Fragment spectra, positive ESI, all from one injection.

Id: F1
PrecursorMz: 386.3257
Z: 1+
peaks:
  85.028: 10000  # C4H5O2+
  86.035: 833
  97.068: 750
  100.115: 634
  101.060: 650  # C5H9O2+
  129.055: 900  # C6H9O3+
  129.073: 1200
  139.093: 684
  144.101: 6001  # C7H14NO2+
  255.212: 583
  327.253: 2900  # C19H35O4+
  328.249: 1283
  336.959: 717
  386.325: 7949  # C22H44NO4+ (precursor)
ID: Fragments are those of a acylcarnitine. Mass fits CAR 15:0, C22H43NO4, as [M+H]+. Branching and the place of the chain on the backbone are not determined. Retention time: 4.0 min.

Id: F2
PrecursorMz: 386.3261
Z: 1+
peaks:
  84.062: 881
  84.081: 1008  # C5H10N+
  85.029: 10000
  86.034: 1158
  95.052: 1058
  123.119: 1561
  144.100: 1890
  169.123: 1008  # C10H17O2+
  184.076: 1083
  190.172: 1033  # C14H22+•
  255.234: 983
  287.168: 1033
  327.251: 2620  # C19H35O4+
  386.326: 8389  # C22H44NO4+ (precursor)
ID: Fragments are those of a acylcarnitine. Mass fits CAR 15:0, C22H43NO4, as [M+H]+. Branching and the place of the chain on the backbone are not determined. Retention time: 4.0 min.

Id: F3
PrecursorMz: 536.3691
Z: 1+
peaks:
  84.044: 417  # C4H6NO+
  86.062: 417
  86.101: 726
  102.093: 406
  104.106: 1506
  119.087: 417
  125.003: 502
  146.098: 438
  184.072: 10000  # C5H15NO4P+
  185.076: 1581
  202.176: 438
  258.110: 609  # C8H21NO6P+
  353.301: 769
  536.374: 908  # C27H55NO7P+ (precursor)
ID: Lipid: LPC 19:1 (C27H54NO7P, [M+H]+). Retention time: 4.0 min.

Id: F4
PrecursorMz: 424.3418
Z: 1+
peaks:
  81.072: 820
  85.029: 6426  # C4H5O2+
  95.088: 1418
  107.087: 729
  109.100: 889  # C8H13+
  119.088: 775
  123.118: 997
  133.101: 805  # C10H13+
  137.132: 675  # C10H17+
  144.102: 3137  # C7H14NO2+
  175.146: 675
  245.224: 759
  263.233: 759
  424.342: 10000  # C25H46NO4+ (precursor)
ID: Composition C25H46NO4+; not identified further. Class: Fatty Acyls. Retention time: 4.2 min.

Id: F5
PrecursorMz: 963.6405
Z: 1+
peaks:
  155.011: 418  # C3H8O5P+
  216.063: 1736  # C5H15NO6P+
  310.310: 883  # C20H40NO+
  341.303: 10000  # C21H41O3+
  342.310: 2017
  343.312: 659
  421.272: 1255
  422.275: 430
  464.313: 3008
  465.315: 1261
  482.323: 8584  # C23H49NO7P+
  483.327: 2448
  484.327: 619
  546.354: 527
ID: Composition C46H97N2O14P2+; not identified further. Class: Glycerophospholipids. Retention time: 4.2 min.

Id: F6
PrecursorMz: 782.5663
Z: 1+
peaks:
  86.096: 770  # C5H12N+
  124.998: 447
  146.981: 2411
  164.994: 588
  166.048: 580  # C6H9NNaO3+
  184.073: 10000
  185.078: 779
  524.375: 563
  577.517: 572
  599.500: 1466
  600.503: 679
  723.492: 870  # C39H73NaO8P+
  724.492: 1044
  782.569: 1119  # C42H82NNaO8P+ (precursor)
ID: Composition C42H82NNaO8P+; not identified further. Class: Glycerophospholipids. Retention time: 4.4 min.

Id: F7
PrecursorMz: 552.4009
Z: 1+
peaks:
  98.988: 210
  104.107: 1287  # C5H14NO+
  105.108: 233
  125.000: 465  # C2H6O4P+
  166.060: 296
  184.074: 10000  # C5H15NO4P+
  185.075: 1099
  186.081: 260
  212.899: 210
  258.105: 406
  367.317: 210
  368.322: 196
  533.363: 237
  550.389: 520
ID: lysophosphatidylcholine; LPC 20:0; C28H58NO7P; [M+H]+. Branching and the place of the chain on the backbone are not determined. Retention time: 4.4 min.

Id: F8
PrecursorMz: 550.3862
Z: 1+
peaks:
  86.096: 231
  104.107: 2010  # C5H14NO+
  105.110: 126
  112.110: 185
  125.000: 709  # C2H6O4P+
  184.073: 10000  # C5H15NO4P+
  185.076: 573
  186.074: 137
  258.110: 334
  367.320: 124
  473.292: 101
  488.280: 104
  532.377: 371
  550.388: 1064  # C28H57NO7P+ (precursor)
ID: [M+H]+ of LPC 20:1, C28H56NO7P (rule-based lipid annotation). Retention time: 4.5 min.

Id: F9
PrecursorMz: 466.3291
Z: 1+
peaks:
  98.984: 434  # H4O4P+
  133.092: 230
  155.011: 833  # C3H8O5P+
  184.073: 337
  294.233: 215
  294.314: 10000  # C20H40N+
  295.319: 2074
  296.318: 291
  312.326: 2416  # C20H42NO+
  313.330: 454
  392.291: 684  # C20H43NO4P+
  393.297: 337
  448.319: 643  # C23H47NO5P+
  466.323: 572  # C23H49NO6P+ (precursor)
ID: Likely formula C23H48NO6P ([M+H]+, ion C23H49NO6P+). Class: Glycerophospholipids. Retention time: 4.5 min.
Possible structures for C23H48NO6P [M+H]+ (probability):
- 9% CCCCCCCCC=CCCCCCCCCNCCOP(=O)(O)OCC(O)CO (in silico)
- 91% not listed

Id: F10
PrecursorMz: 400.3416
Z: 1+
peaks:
  85.029: 10000  # C4H5O2+
  86.039: 724
  144.102: 2590  # C7H14NO2+
  147.121: 838
  163.003: 724
  239.239: 1809
  257.249: 1448
  283.269: 781
  339.221: 914
  341.267: 1562  # C20H37O4+
  341.319: 743
  357.235: 876
  360.816: 800
  400.342: 8896  # C23H46NO4+ (precursor)
ID: CAR 16:0, C23H45NO4, [M+H]+; acylcarnitine by its class-specific fragments. Retention time: 4.5 min.

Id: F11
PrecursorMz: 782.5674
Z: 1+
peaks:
  86.094: 270
  87.102: 552
  109.101: 276
  146.983: 2158  # C2H5NaO4P+
  164.993: 515  # C2H7NaO5P+
  184.074: 10000
  256.081: 282
  577.517: 1349
  578.523: 552
  599.500: 1217
  600.502: 483
  723.488: 1060
  724.494: 427
  782.568: 1387  # C42H82NNaO8P+ (precursor)
ID: Composition C42H82NNaO8P+; not identified further. Class: Glycerophospholipids. Retention time: 4.7 min.

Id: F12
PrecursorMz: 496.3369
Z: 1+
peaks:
  86.098: 894
  104.107: 3320  # C5H14NO+
  106.116: 748
  124.998: 1588
  140.074: 949
  155.006: 657
  184.020: 620
  184.074: 10000  # C5H15NO4P+
  185.078: 1442
  185.132: 657  # C14H17+
  213.161: 657
  258.106: 420
  314.252: 566
  355.321: 475  # C22H43O3+
ID: Level 3: LPC 16:0 | C24H50NO7P | [M+H]+. Branching and the place of the chain on the backbone are not determined. Retention time: 4.7 min.

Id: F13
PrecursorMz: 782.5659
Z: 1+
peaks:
  86.098: 665
  146.982: 2820  # C2H5NaO4P+
  147.987: 452
  164.994: 545
  184.074: 10000
  467.261: 326
  577.514: 392
  578.511: 618
  599.500: 917
  600.420: 319
  600.503: 632
  723.493: 1270  # C39H73NaO8P+
  724.504: 605
  782.577: 625
ID: Composition C42H82NNaO8P+; not identified further. Class: Glycerophospholipids. Retention time: 4.8 min.

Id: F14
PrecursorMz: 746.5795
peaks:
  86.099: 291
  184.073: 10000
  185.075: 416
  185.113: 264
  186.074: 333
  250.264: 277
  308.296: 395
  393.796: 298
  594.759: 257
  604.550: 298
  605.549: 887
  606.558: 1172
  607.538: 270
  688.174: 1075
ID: No annotation. Retention time: 5.1 min.

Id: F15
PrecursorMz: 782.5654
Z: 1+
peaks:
  97.102: 249
  146.981: 5137  # C2H5NaO4P+
  164.992: 546  # C2H7NaO5P+
  184.073: 10000
  467.251: 308
  577.521: 1058
  578.516: 816
  599.498: 1888  # C37H68NaO4+
  600.508: 886
  601.508: 438
  723.495: 1975  # C39H73NaO8P+
  724.495: 690
  725.506: 455  # C39H75NaO8P+
  782.563: 1755
ID: Composition C42H82NNaO8P+; not identified further. Class: Glycerophospholipids. Retention time: 5.1 min.

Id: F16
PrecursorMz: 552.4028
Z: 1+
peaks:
  86.095: 345
  104.106: 2098  # C5H14NO+
  124.996: 644
  143.015: 373
  163.016: 364
  184.073: 10000  # C5H15NO4P+
  185.077: 775
  186.078: 373
  300.289: 653  # C18H38NO2+
  369.334: 522
  370.340: 364
  534.394: 541
  550.628: 532
  552.399: 1185  # C28H59NO7P+ (precursor)
ID: Fragments are those of a lysophosphatidylcholine. Mass fits LPC 20:0, C28H58NO7P, as [M+H]+. The spectrum gives chain length, not branching or attachment site. Retention time: 5.2 min.

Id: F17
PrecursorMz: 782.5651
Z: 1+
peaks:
  86.097: 540  # C5H12N+
  146.982: 6787  # C2H5NaO4P+
  164.994: 988
  184.073: 10000
  467.250: 531
  577.519: 1854  # C37H69O4+
  578.520: 872
  599.500: 3569  # C37H68NaO4+
  600.502: 1295
  601.506: 567
  723.489: 2480  # C39H73NaO8P+
  724.493: 773
  725.498: 421
  782.566: 3213  # C42H82NNaO8P+ (precursor)
ID: Composition C42H82NNaO8P+; not identified further. Class: Glycerophospholipids. Retention time: 5.2 min.

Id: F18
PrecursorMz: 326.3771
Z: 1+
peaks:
  121.025: 189
  184.206: 891  # C12H26N+
  185.917: 128
  186.222: 4099  # C12H28N+
  187.226: 701
  212.884: 206
  326.378: 10000  # C22H48N+ (precursor)
ID: [M]+ of C22H48N: Didecyl-dimethylammonium, CCCCCCCCCC[N+](C)(C)CCCCCCCCCC, or an isomer much like it. Class: Organonitrogen compounds. Retention time: 5.4 min.
Possible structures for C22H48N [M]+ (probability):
- 48% Didecyl-dimethylammonium, CCCCCCCCCC[N+](C)(C)CCCCCCCCCC
- 52% not listed

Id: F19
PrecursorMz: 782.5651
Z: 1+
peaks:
  86.098: 465
  95.084: 218
  125.000: 307
  146.982: 4084  # C2H5NaO4P+
  164.993: 450  # C2H7NaO5P+
  184.073: 10000
  577.517: 924
  578.518: 418
  599.499: 1680  # C37H68NaO4+
  600.504: 672
  723.490: 1399  # C39H73NaO8P+
  724.499: 640
  725.503: 295
  782.563: 994
ID: Composition C42H82NNaO8P+; not identified further. Class: Glycerophospholipids. Retention time: 5.7 min.

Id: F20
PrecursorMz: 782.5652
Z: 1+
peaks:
  125.000: 543
  146.981: 4412  # C2H5NaO4P+
  147.984: 171
  164.993: 385
  184.073: 10000
  577.518: 1124
  578.520: 430
  599.501: 1813
  600.503: 1277
  601.510: 495
  723.491: 1097  # C39H73NaO8P+
  724.491: 673  # C38H72NNaO8P+
  725.497: 297
  782.564: 1333  # C42H82NNaO8P+ (precursor)
ID: Composition C42H82NNaO8P+; not identified further. Class: Glycerophospholipids. Retention time: 5.8 min.

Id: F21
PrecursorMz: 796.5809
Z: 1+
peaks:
  104.111: 833
  125.001: 845
  146.983: 3943
  184.073: 10000  # C5H15NO4P+
  185.075: 883
  591.534: 807  # C38H71O4+
  612.573: 730  # C41H74NO2+
  613.514: 1523
  614.521: 743
  735.521: 1178  # C42H74NO7P+•
  736.555: 833
  737.507: 1971
  738.515: 1165
  796.584: 2125
ID: Tentative composition C45H83NO8P+. Retention time: 5.8 min.

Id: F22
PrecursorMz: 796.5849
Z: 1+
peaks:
  109.101: 624  # C8H13+
  125.002: 790
  146.982: 3745
  164.995: 1006  # C4H6O5P+
  184.073: 10000  # C5H15NO4P+
  591.532: 649  # C38H71O4+
  592.536: 1070
  612.577: 968
  613.521: 1299
  614.526: 1542  # C36H73NO4P+
  615.515: 701  # C43H67O2+
  737.511: 1324  # C42H74O8P+
  738.514: 688
  796.588: 1580  # C45H83NO8P+ (precursor)
ID: Tentative composition C45H83NO8P+. Retention time: 6.2 min.

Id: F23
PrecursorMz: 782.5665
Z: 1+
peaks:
  86.097: 389
  125.000: 390
  146.982: 5649  # C2H5NaO4P+
  164.992: 504  # C2H7NaO5P+
  184.074: 10000
  467.254: 422  # C23H41NaO6P+
  577.518: 1197
  578.523: 535
  599.500: 2080
  600.503: 919
  723.492: 1605  # C39H73NaO8P+
  724.496: 954
  725.505: 471  # C39H75NaO8P+
  782.566: 1907  # C42H82NNaO8P+ (precursor)
ID: Composition C42H82NNaO8P+; not identified further. Class: Glycerophospholipids. Retention time: 6.3 min.

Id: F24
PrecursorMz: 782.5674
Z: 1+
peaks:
  125.000: 170
  146.982: 3337  # C2H5NaO4P+
  164.992: 231
  184.073: 10000
  185.079: 198
  467.256: 171
  577.519: 861  # C37H69O4+
  578.519: 352
  599.498: 1173  # C37H68NaO4+
  600.501: 408
  723.494: 890  # C39H73NaO8P+
  724.495: 480
  725.501: 182
  782.567: 1465  # C42H82NNaO8P+ (precursor)
ID: Composition C42H82NNaO8P+; not identified further. Class: Glycerophospholipids. Retention time: 6.3 min.

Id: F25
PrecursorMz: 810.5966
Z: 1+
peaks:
  146.982: 5464  # C2H5NaO4P+
  164.993: 698  # C2H7NaO5P+
  184.073: 10000
  185.075: 775
  603.532: 669
  605.547: 887
  625.514: 1578
  626.522: 900  # C35H74NNaO4P+
  627.530: 1951  # C39H72NaO4+
  749.504: 1456
  750.508: 671
  751.521: 1587  # C41H77NaO8P+
  808.583: 1959
  810.595: 1935  # C44H86NNaO8P+ (precursor)
ID: Composition C44H86NNaO8P+; not identified further. Class: Glycerophospholipids. Retention time: 6.4 min.

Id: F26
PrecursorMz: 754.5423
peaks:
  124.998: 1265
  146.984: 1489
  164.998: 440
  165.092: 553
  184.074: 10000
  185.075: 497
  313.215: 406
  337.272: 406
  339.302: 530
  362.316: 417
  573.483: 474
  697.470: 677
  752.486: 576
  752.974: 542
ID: No confident match or formula. Retention time: 6.5 min.

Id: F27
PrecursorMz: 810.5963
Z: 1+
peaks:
  146.982: 5298
  164.991: 752
  184.074: 10000  # C5H15NO4P+
  603.535: 541  # C39H71O4+
  605.547: 698  # C39H73O4+
  625.515: 1815
  626.520: 1035
  627.531: 1298
  628.535: 643
  749.508: 1373
  750.509: 585
  751.523: 1191
  808.581: 1105
  810.597: 2170  # C46H85NO8P+ (precursor)
ID: Likely formula C46H84NO8P ([M+H]+, ion C46H85NO8P+). Class: Glycerophospholipids. Retention time: 6.6 min.

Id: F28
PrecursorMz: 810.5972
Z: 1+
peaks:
  86.097: 947  # C5H12N+
  146.982: 7383  # C2H5NaO4P+
  184.073: 10000
  603.535: 893  # C39H71O4+
  605.551: 1417  # C39H73O4+
  625.516: 1561
  627.531: 1908
  628.533: 729
  749.509: 1364
  750.514: 755
  751.523: 1583  # C41H77NaO8P+
  752.531: 762
  808.581: 2256
  810.599: 1589  # C44H86NNaO8P+ (precursor)
ID: Composition C44H86NNaO8P+; not identified further. Class: Glycerophospholipids. Retention time: 6.6 min.

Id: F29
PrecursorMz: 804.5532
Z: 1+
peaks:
  123.115: 978
  146.982: 3237
  184.072: 10000  # C5H15NO4P+
  185.076: 1619
  331.187: 641  # C13H32O7P+
  380.222: 786  # C24H30NO3+
  621.472: 1682
  623.591: 817
  625.473: 641  # C40H66O3P+
  625.522: 1218  # C44H67NO+•
  656.079: 657
  745.471: 833
  749.514: 1106
  796.551: 753
ID: Likely formula C46H78NO8P ([M+H]+, ion C46H79NO8P+). Class: Glycerophospholipids. Retention time: 7.1 min.

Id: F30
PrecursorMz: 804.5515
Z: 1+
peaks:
  131.056: 808
  146.981: 3459
  183.866: 808
  184.074: 10000  # C5H15NO4P+
  185.076: 940
  424.766: 752
  603.525: 1034
  619.466: 1296
  621.485: 1410
  625.513: 1128
  651.924: 977
  746.484: 865
  749.501: 1034  # C42H72NO8P+•
  804.556: 1390  # C46H79NO8P+ (precursor)
ID: Likely formula C46H78NO8P ([M+H]+, ion C46H79NO8P+). Class: Glycerophospholipids. Retention time: 7.2 min.

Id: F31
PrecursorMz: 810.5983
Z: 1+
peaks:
  146.982: 8149  # C2H5NaO4P+
  164.992: 1158  # C2H7NaO5P+
  184.073: 10000
  207.998: 972  # C3H8NNaO6P+
  605.551: 1659  # C39H73O4+
  625.514: 1302
  626.518: 881
  627.531: 3303  # C39H72NaO4+
  628.536: 1279
  749.511: 809
  751.522: 1981  # C41H77NaO8P+
  752.528: 1040
  808.581: 1143
  810.597: 2998  # C44H86NNaO8P+ (precursor)
ID: Composition C44H86NNaO8P+; not identified further. Class: Glycerophospholipids. Retention time: 8.0 min.

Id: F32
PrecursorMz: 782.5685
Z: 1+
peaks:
  86.097: 388
  125.000: 303
  146.982: 2133  # C2H5NaO4P+
  164.995: 278
  184.074: 10000
  185.076: 280
  577.517: 388
  578.525: 390
  599.500: 818
  600.505: 475
  601.510: 273
  723.496: 903
  724.501: 383
  782.565: 1078
ID: Composition C42H82NNaO8P+; not identified further. Class: Glycerophospholipids. Retention time: 8.0 min.

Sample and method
Organism: Mus musculus
Acquired on: impact
Study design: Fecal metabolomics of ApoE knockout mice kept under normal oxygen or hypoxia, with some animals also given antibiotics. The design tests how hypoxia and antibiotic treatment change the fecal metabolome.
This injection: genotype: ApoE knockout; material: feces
Project: ApoE-Knockout Mice Hypoxia Antibiotics
Keywords: Fecal, Mouse, Hypoxia
